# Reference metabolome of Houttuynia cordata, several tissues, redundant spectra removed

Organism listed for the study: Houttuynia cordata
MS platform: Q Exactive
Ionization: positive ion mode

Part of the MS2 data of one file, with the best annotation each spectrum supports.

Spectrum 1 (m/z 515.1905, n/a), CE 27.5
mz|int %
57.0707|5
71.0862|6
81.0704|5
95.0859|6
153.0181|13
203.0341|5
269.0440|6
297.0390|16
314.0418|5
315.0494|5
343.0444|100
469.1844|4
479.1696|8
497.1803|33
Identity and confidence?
Composition C27H31O10+; not identified further.
Peak formulas, by exact mass: 497.1803 = C27H29O9+ loss of H2O | 479.1696 = C27H27O8+ loss of 2 H2O | 469.1844 = C26H29O8+ loss of CH2O2 | 343.0444 = C17H11O8+ | 315.0494 = C16H11O7+ | 297.0390 = C16H9O6+ | 269.0440 = C15H9O5+ | 203.0341 = C11H7O4+ | 153.0181 = C7H5O4+ | 95.0859 = C7H11+ | 81.0704 = C6H9+ | 71.0862 = C5H11+ | 57.0707 = C4H9+

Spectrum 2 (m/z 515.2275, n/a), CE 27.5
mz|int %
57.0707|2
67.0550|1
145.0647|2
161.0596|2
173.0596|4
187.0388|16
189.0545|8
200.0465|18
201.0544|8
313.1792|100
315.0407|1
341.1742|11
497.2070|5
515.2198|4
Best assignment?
Level 4: C28H35O9+.
Peak formulas, by exact mass: 341.1742 = C21H25O4+ | 313.1792 = C20H25O3+ | 201.0544 = C12H9O3+ | 200.0465 = C12H8O3+• | 189.0545 = C11H9O3+ | 187.0388 = C11H7O3+ | 173.0596 = C11H9O2+

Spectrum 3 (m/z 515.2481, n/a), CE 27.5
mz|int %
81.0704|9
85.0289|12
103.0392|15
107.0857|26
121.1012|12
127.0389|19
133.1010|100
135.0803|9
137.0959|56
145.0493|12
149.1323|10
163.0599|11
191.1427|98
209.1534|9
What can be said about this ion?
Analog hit: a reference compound | CC1=C(C=CC(C)OC2OC(CO)C(O)C(O)C2OC2OCC(O)(CO)C2O)C(C)(C)CC(=O)C1 | [M+H]+ | delta +12.0000 | +C. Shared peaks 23, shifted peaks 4. Likely C25H38O11, observed as [M+H]+. Treat the relationship as a lead only.
Peak formulas, by exact mass: 209.1534 = C13H21O2+ | 191.1427 = C13H19O+ | 149.1323 = C11H17+ | 145.0493 = C6H9O4+ | 137.0959 = C9H13O+ | 135.0803 = C9H11O+ | 133.1010 = C10H13+ | 121.1012 = C9H13+ | 107.0857 = C8H11+ | 85.0289 = C4H5O2+ | 81.0704 = C6H9+

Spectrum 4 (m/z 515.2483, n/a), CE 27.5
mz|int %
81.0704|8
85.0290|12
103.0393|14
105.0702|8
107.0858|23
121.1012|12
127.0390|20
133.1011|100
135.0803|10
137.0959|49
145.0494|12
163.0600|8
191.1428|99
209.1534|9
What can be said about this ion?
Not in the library, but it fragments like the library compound (CC1=C(C=CC(C)OC2OC(CO)C(O)C(O)C2OC2OCC(O)(CO)C2O)C(C)(C)CC(=O)C1) offset by +12.0000 = +C. 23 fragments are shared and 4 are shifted. Formula C25H38O11, [M+H]+. Treat the relationship as a lead only.
Peak formulas, by exact mass: 209.1534 = C13H21O2+ | 191.1428 = C13H19O+ | 145.0494 = C6H9O4+ | 137.0959 = C9H13O+ | 135.0803 = C9H11O+ | 133.1011 = C10H13+ | 121.1012 = C9H13+ | 107.0858 = C8H11+ | 105.0702 = C8H9+ | 85.0290 = C4H5O2+ | 81.0704 = C6H9+

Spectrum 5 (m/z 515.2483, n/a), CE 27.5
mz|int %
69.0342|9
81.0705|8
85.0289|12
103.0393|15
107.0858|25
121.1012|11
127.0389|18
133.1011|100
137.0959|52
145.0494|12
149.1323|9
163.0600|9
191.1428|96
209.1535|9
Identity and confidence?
Level 3: related to the [M+H]+ ion of Salvionoside B, CC1=CC(=O)CC(C)(C)C1C=CC(C)OC1OC(CO)C(O)C(O)C1OC1OCC(O)(CO)C1O, with +C (+12.0000 Da). (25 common, 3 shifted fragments) So [M+H]+ of C25H38O11. Treat the relationship as a lead only.
Peak formulas, by exact mass: 209.1535 = C13H21O2+ | 191.1428 = C13H19O+ | 149.1323 = C11H17+ | 137.0959 = C9H13O+ | 133.1011 = C10H13+ | 121.1012 = C9H13+ | 107.0858 = C8H11+ | 81.0705 = C6H9+ | 69.0342 = C4H5O+

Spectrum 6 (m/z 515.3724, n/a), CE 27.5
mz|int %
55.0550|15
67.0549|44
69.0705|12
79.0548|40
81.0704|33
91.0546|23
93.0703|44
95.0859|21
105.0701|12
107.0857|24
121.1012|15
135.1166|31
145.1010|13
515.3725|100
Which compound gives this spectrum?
Composition C32H51O5+; not identified further.
Peak formulas, by exact mass: 515.3725 = C32H51O5+ (precursor) | 145.1010 = C11H13+ | 135.1166 = C10H15+ | 121.1012 = C9H13+ | 107.0857 = C8H11+ | 105.0701 = C8H9+ | 95.0859 = C7H11+ | 93.0703 = C7H9+ | 91.0546 = C7H7+ | 81.0704 = C6H9+ | 79.0548 = C6H7+ | 69.0705 = C5H9+ | 67.0549 = C5H7+ | 55.0550 = C4H7+

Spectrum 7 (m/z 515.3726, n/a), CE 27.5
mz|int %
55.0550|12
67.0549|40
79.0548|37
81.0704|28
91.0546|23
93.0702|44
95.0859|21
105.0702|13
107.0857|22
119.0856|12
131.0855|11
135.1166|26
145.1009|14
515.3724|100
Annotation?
Composition C32H51O5+; not identified further.
Peak formulas, by exact mass: 515.3724 = C32H51O5+ (precursor) | 145.1009 = C11H13+ | 135.1166 = C10H15+ | 131.0855 = C10H11+ | 119.0856 = C9H11+ | 107.0857 = C8H11+ | 105.0702 = C8H9+ | 95.0859 = C7H11+ | 93.0702 = C7H9+ | 91.0546 = C7H7+ | 81.0704 = C6H9+ | 79.0548 = C6H7+ | 67.0549 = C5H7+ | 55.0550 = C4H7+

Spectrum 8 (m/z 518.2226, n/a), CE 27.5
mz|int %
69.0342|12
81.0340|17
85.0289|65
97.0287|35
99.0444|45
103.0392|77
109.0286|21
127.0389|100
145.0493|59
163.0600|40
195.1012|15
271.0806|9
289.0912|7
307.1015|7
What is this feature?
Level 3: related to the [M+NH4]+ ion of 2-(hydroxymethyl)-6-[[3,4,5-trihydroxy-6-(4-prop-2-enylphenoxy)oxan-2-yl]methoxy]oxane-3,4,5-triol, C=CCc1ccc(OC2OC(COC3OC(CO)C(O)C(O)C3O)C(O)C(O)C2O)cc1, with +C2H2O (+42.0106 Da). 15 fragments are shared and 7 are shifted. Ion C23H36NO12+, neutral C23H32O12. Treat the relationship as a lead only.
Peak formulas, by exact mass: 289.0912 = C12H17O8+ | 271.0806 = C12H15O7+ | 163.0600 = C6H11O5+ | 145.0493 = C6H9O4+ | 127.0389 = C6H7O3+ | 109.0286 = C6H5O2+ | 103.0392 = C4H7O3+ | 99.0444 = C5H7O2+ | 97.0287 = C5H5O2+ | 85.0289 = C4H5O2+ | 81.0340 = C5H5O+ | 69.0342 = C4H5O+
